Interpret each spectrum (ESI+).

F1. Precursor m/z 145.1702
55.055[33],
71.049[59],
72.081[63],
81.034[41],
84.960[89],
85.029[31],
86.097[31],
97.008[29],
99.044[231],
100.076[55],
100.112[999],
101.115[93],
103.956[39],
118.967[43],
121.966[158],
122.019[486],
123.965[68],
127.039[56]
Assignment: Assigned ions: 100.112 C6H14N+, 72.081 C4H10N+. Ion C8H21N2+, likely [M+H]+ of C8H20N2; structure open. Elutes at 4 s.

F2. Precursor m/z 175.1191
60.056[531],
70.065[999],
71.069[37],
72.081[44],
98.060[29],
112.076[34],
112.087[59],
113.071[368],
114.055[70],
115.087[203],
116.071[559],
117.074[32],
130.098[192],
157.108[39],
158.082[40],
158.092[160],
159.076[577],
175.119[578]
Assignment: Assigned ions: 158.092 C6H12N3O2+, 130.098 C5H12N3O+, 116.071 C5H10NO2+, 115.087 C5H11N2O+, 113.071 C5H9N2O+, 70.065 C4H8N+. [M+H]+ of C6H14N4O2: Arginine, NC(N)=NCCCC(N)C(=O)O. Class: Carboxylic acids and derivatives. Elutes at 14 s.
Structure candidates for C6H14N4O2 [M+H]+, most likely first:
- Arginine, NC(N)=NCCCC(N)C(=O)O, p=93%
- none of these, p=7%

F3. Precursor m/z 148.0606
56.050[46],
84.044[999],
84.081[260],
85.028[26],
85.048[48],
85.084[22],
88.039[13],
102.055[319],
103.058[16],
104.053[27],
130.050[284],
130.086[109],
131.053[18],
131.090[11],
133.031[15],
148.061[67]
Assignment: Level 2: glutamic acid | C5H9NO4 | [M+H]+ | NC(CCC(=O)O)C(=O)O. Belongs to Organic acids and derivatives > Carboxylic acids and derivatives. Elutes at 15 s.

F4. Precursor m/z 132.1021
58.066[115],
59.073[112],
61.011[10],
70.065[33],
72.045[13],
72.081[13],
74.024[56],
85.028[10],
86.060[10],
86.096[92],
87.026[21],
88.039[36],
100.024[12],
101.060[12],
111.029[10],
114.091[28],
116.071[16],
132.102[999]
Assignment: Assigned ions: 114.091 C6H12NO+, 88.039 C3H6NO2+, 86.096 C5H12N+, 74.024 C2H4NO2+, 70.065 C4H8N+, 58.066 C3H8N+. Composition C6H14NO2+; not identified further. Elutes at 16 s.

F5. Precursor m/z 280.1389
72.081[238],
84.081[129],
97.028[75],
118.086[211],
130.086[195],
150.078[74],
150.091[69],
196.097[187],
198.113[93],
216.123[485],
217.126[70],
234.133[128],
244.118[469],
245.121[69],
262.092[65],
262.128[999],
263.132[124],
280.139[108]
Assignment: Main product ions: 262.128 C11H20NO6+, 244.118 C11H18NO5+, 216.123 C10H18NO4+. Ion C11H22NO7+, likely [M+H]+ of C11H21NO7; structure open. Class: Carboxylic acids and derivatives. Elutes at 18 s.
Structure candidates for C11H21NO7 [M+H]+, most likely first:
- N-(1-deoxy-fructopyranos-1-yl)-valine betaine, CC(C)C(NCC1(O)OCC(O)C(O)C1O)C(=O)O, p=16%
- N-(1-Deoxy-1-fructosyl)valine, CC(C)C(NCC1(O)OC(CO)C(O)C1O)C(=O)O, p=13%
- CC(C)C(NCC(=O)C(O)C(O)C(O)CO)C(=O)O, p=11%
- none of these, p=60%

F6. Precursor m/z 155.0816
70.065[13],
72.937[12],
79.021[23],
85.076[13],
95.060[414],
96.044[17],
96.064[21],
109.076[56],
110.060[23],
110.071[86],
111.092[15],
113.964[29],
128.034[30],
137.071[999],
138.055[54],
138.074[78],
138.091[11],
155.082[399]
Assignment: Main product ions: 137.071 C7H9N2O+, 95.060 C5H7N2+. Ion C7H11N2O2+, likely [M+H]+ of C7H10N2O2; structure open. Elutes at 18 s.
Structure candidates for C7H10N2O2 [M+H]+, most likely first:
- 3-(1-methylimidazol-4-yl)propanoic acid, Cn1cnc(CCC(=O)O)c1, p=13%
- none of these, p=87%

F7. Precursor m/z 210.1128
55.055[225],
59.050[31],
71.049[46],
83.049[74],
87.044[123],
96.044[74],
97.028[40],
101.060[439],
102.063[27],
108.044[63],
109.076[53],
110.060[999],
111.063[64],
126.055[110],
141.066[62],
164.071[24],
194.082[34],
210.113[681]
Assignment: Composition C11H16NO3+; not identified further. Elutes at 19 s.

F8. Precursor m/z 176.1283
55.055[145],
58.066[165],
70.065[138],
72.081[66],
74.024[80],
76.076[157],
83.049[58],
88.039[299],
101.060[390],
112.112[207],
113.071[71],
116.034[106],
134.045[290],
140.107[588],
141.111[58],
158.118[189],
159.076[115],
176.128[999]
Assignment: Fragments: 158.118 C8H16NO2+, 140.107 C8H14NO+, 112.112 C7H14N+, 101.060 C5H9O2+, 88.039 C3H6NO2+, 58.066 C3H8N+. Ion C8H18NO3+, likely [M+H]+ of C8H17NO3; structure open. Elutes at 19 s.
Structure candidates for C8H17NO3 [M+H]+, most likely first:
- 5-(2-hydroxypropylamino)pentanoic acid, CC(O)CNCCCCC(=O)O, p=33%
- 5-(1-hydroxypropan-2-ylamino)pentanoic acid, CC(CO)NCCCCC(=O)O, p=6%
- none of these, p=61%

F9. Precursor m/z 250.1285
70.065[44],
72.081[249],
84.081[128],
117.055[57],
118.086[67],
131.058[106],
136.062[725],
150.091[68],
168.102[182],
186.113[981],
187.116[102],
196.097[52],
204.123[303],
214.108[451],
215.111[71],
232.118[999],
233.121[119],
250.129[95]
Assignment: Fragment formulas: 232.118 C10H18NO5+, 186.113 C9H16NO3+. Ion C10H20NO6+, likely [M+H]+ of C10H19NO6; structure open. Class: Carboxylic acids and derivatives. Elutes at 20 s.
Structure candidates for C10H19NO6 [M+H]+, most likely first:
- CC(C)C(NCC(=O)C(O)C(O)CO)C(=O)O, p=20%
- CC(C)C(NCC1(O)OCC(O)C1O)C(=O)O (in silico), p=6%
- none of these, p=74%

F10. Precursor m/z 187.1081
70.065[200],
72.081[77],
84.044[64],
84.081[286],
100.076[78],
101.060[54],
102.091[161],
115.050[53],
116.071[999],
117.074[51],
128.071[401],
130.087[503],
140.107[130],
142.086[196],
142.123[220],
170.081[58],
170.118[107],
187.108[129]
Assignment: Fragments: 130.087 C6H12NO2+, 116.071 C5H10NO2+. Ion C8H15N2O3+, likely [M+H]+ of C8H14N2O3; structure open. Class: Carboxylic acids and derivatives. Elutes at 20 s.
Structure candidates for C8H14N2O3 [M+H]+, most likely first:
- Alanyl-proline, CC(N)C(=O)N1CCCC1C(=O)O, p=47%
- 1-[2-(methylamino)acetyl]pyrrolidine-2-carboxylic acid, CNCC(=O)N1CCCC1C(=O)O, p=4%
- none of these, p=49%

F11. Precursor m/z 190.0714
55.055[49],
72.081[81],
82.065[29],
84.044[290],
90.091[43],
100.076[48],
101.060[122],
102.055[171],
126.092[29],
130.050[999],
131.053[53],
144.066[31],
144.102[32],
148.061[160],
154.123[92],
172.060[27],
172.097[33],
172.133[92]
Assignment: Main product ions: 148.061 C5H10NO4+, 130.050 C5H8NO3+, 102.055 C4H8NO2+, 84.044 C4H6NO+. [M+H]+, C7H11NO5, CC(=O)NC(CCC(=O)O)C(=O)O, N-acetyl-dl-glutamic acid [level 2] Regioisomers cannot be ruled out by MS2. Elutes at 20 s.

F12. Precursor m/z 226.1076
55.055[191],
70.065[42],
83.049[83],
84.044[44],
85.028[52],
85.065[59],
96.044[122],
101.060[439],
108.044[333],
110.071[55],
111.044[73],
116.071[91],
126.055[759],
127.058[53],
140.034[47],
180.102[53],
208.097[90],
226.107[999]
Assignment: Assigned ions: 126.055 C6H8NO2+, 116.071 C5H10NO2+, 108.044 C6H6NO+, 101.060 C5H9O2+, 96.044 C5H6NO+, 55.055 C4H7+. Ion C11H16NO4+, likely [M+H]+ of C11H15NO4; structure open. Elutes at 20 s.

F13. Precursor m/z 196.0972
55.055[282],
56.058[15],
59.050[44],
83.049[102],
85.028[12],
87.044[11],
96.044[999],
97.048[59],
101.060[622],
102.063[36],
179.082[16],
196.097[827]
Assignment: Assigned ions: 101.060 C5H9O2+, 96.044 C5H6NO+, 83.049 C5H7O+, 55.055 C4H7+. Composition C10H14NO3+; not identified further. Elutes at 20 s.
Structure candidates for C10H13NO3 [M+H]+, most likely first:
- 5-(4-oxo-1-pyridinyl)pentanoic acid, O=C(O)CCCCn1ccc(=O)cc1, p=14%
- O=C([O-])CCCC[n+]1cccc(O)c1 (in silico), p=3%
- none of these, p=83%

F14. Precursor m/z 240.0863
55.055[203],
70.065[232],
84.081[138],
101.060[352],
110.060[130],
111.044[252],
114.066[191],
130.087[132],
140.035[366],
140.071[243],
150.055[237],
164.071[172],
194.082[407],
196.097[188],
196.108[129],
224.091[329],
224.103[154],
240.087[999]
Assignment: Peaks explained: 194.082 C10H12NO3+, 140.035 C6H6NO3+, 101.060 C5H9O2+. Ion C11H14NO5+, likely [M+H]+ of C11H13NO5; structure open. Elutes at 22 s.

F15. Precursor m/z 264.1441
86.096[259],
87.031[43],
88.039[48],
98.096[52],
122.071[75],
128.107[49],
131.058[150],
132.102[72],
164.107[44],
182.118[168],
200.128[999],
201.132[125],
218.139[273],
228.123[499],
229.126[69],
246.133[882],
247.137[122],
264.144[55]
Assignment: Peaks explained: 246.133 C11H20NO5+, 228.123 C11H18NO4+, 218.139 C10H20NO4+, 200.128 C10H18NO3+. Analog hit: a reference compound | CC(C)CC(NC(C=O)C(O)C(O)C(O)CO)C(=O)O | [M+H]+ | delta -30.0106 | -CH2O. So [M+H]+ of C11H21NO6. The formula is firmer than the structure. Elutes at 22 s.

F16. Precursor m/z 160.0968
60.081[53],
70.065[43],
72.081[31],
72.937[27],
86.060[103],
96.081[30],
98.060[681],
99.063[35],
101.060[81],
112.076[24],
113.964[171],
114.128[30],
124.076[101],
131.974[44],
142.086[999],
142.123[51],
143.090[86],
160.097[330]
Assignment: Fragment formulas: 142.086 C7H12NO2+, 124.076 C7H10NO+, 101.060 C5H9O2+, 98.060 C5H8NO+, 86.060 C4H8NO+, 60.081 C3H10N+. Composition C7H14NO3+; not identified further. Class: Pyrrolidines. Elutes at 23 s.

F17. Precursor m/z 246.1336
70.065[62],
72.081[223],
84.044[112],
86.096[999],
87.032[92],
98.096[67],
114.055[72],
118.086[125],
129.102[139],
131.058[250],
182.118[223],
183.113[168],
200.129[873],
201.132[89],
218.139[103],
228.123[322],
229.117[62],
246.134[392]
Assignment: Composition C11H20NO5+; not identified further. Class: Carboxylic acids and derivatives. Elutes at 23 s.

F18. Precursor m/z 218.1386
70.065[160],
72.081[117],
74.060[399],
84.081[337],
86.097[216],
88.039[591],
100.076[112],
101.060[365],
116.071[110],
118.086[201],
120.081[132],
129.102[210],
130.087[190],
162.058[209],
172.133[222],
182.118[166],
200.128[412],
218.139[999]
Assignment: Fragment formulas: 200.128 C10H18NO3+, 88.039 C3H6NO2+. Composition C10H20NO4+; not identified further. Elutes at 24 s.

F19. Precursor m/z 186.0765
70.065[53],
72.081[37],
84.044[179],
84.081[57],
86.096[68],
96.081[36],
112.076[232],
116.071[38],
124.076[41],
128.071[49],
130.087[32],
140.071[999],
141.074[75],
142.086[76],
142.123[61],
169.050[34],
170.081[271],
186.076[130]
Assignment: Fragment formulas: 140.071 C7H10NO2+, 112.076 C6H10NO+. Composition C8H12NO4+; not identified further. Elutes at 25 s.
Structure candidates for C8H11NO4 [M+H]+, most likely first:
- 1-(2-oxopropanoyl)pyrrolidine-2-carboxylic acid, CC(=O)C(=O)N1CCCC1C(=O)O, p=23%
- none of these, p=77%

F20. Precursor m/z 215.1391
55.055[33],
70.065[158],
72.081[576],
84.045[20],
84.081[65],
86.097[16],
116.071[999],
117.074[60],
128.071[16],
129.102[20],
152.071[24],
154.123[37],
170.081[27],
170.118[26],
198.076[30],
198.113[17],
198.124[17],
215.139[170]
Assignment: Fragment formulas: 116.071 C5H10NO2+, 72.081 C4H10N+, 70.065 C4H8N+. Valylproline, C10H18N2O3, [M+H]+, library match (level 2). SMILES C1CCN(C(=O)C(N)C(C)C)C1C(=O)O. Belongs to Carboxylic acids and derivatives. Elutes at 25 s.

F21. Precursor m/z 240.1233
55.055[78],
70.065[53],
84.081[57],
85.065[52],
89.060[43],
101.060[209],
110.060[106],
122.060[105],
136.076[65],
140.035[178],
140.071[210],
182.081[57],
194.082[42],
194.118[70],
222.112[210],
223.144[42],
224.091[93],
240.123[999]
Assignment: Peaks explained: 222.112 C12H16NO3+, 140.071 C7H10NO2+, 140.035 C6H6NO3+, 122.060 C7H8NO+, 110.060 C6H8NO+, 101.060 C5H9O2+. Composition C12H18NO4+; not identified further. Elutes at 26 s.

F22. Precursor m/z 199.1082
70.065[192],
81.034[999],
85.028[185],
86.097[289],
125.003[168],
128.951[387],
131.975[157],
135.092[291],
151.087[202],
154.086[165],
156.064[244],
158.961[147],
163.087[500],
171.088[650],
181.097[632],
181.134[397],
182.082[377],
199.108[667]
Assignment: Main product ions: 182.082 C9H12NO3+, 181.097 C9H13N2O2+, 163.087 C9H11N2O+, 135.092 C8H11N2+, 86.097 C5H12N+, 81.034 C5H5O+. Composition C9H15N2O3+; not identified further. Elutes at 29 s.

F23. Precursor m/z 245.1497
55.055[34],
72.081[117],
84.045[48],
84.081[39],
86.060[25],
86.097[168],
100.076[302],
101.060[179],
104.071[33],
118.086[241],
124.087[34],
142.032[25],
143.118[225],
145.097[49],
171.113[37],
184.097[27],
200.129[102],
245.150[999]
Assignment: Fragment formulas: 143.118 C7H15N2O+, 118.086 C5H12NO2+, 101.060 C5H9O2+, 100.076 C5H10NO+. Composition C11H21N2O4+; not identified further. Elutes at 30 s.

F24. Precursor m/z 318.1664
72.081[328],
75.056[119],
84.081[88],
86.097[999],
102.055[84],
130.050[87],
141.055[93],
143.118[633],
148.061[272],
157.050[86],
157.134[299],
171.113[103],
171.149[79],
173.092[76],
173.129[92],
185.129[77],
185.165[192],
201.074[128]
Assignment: Fragments: 157.134 C8H17N2O+, 143.118 C7H15N2O+, 86.097 C5H12N+, 72.081 C4H10N+. Ion C13H24N3O6+, likely [M+H]+ of C13H23N3O6; structure open. Elutes at 30 s.

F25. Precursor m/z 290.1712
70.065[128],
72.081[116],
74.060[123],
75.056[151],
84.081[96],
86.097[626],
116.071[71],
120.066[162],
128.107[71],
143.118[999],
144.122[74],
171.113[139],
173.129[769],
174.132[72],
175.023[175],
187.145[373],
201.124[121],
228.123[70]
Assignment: Peaks explained: 187.145 C9H19N2O2+, 173.129 C8H17N2O2+, 143.118 C7H15N2O+, 120.066 C4H10NO3+, 86.097 C5H12N+, 75.056 C2H7N2O+. Ion C12H24N3O5+, likely [M+H]+ of C12H23N3O5; structure open. Elutes at 31 s.

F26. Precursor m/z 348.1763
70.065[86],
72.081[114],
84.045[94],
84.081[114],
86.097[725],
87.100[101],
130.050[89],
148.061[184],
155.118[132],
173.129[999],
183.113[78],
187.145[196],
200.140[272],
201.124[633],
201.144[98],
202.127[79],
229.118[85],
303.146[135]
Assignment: Assigned ions: 201.124 C9H17N2O3+, 200.140 C9H18N3O2+, 173.129 C8H17N2O2+, 86.097 C5H12N+. Ion C14H26N3O7+, likely [M+H]+ of C14H25N3O7; structure open. Class: Polypeptides. Elutes at 32 s.
Structure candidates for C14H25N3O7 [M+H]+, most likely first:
- Leu-Ser-Glu, CC(C)CC(N)C(=O)NC(CO)C(=O)NC(CCC(=O)O)C(=O)O, p=15%
- none of these, p=85%

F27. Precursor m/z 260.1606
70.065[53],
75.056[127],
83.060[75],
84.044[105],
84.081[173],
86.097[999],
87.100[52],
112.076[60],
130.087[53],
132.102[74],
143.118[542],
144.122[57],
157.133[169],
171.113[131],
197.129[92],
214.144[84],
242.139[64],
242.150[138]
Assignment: Peaks explained: 157.133 C8H17N2O+, 143.118 C7H15N2O+, 86.097 C5H12N+, 84.081 C5H10N+. Ion C11H22N3O4+, likely [M+H]+ of C11H21N3O4; structure open. Elutes at 32 s.

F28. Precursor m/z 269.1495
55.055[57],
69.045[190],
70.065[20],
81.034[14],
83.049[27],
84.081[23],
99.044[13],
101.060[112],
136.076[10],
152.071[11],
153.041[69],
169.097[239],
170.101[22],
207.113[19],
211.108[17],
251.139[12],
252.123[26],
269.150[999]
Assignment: Fragment formulas: 169.097 C8H13N2O2+, 101.060 C5H9O2+, 69.045 C3H5N2+. Tentative composition C13H21N2O4+. Elutes at 32 s.
Structure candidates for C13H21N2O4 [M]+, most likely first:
- O=C(O)CCCCn1cc[n+](CCCCC(=O)O)c1 (in silico), p=17%
- none of these, p=83%

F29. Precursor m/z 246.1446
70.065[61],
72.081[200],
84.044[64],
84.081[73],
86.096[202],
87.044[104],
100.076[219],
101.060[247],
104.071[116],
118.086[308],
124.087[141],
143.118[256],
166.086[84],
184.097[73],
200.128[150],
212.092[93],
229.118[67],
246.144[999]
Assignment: Main product ions: 143.118 C7H15N2O+, 118.086 C5H12NO2+, 101.060 C5H9O2+, 100.076 C5H10NO+. Ion C10H20N3O4+, likely [M+H]+ of C10H19N3O4; structure open. Elutes at 32 s.
Structure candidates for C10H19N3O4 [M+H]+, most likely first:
- Asparaginyl-Isoleucine, CCC(C)C(NC(=O)C(N)CC(N)=O)C(=O)O, p=6%
- Asn-Leu, CC(C)CC(NC(=O)C(N)CC(N)=O)C(=O)O, p=5%
- none of these, p=89%
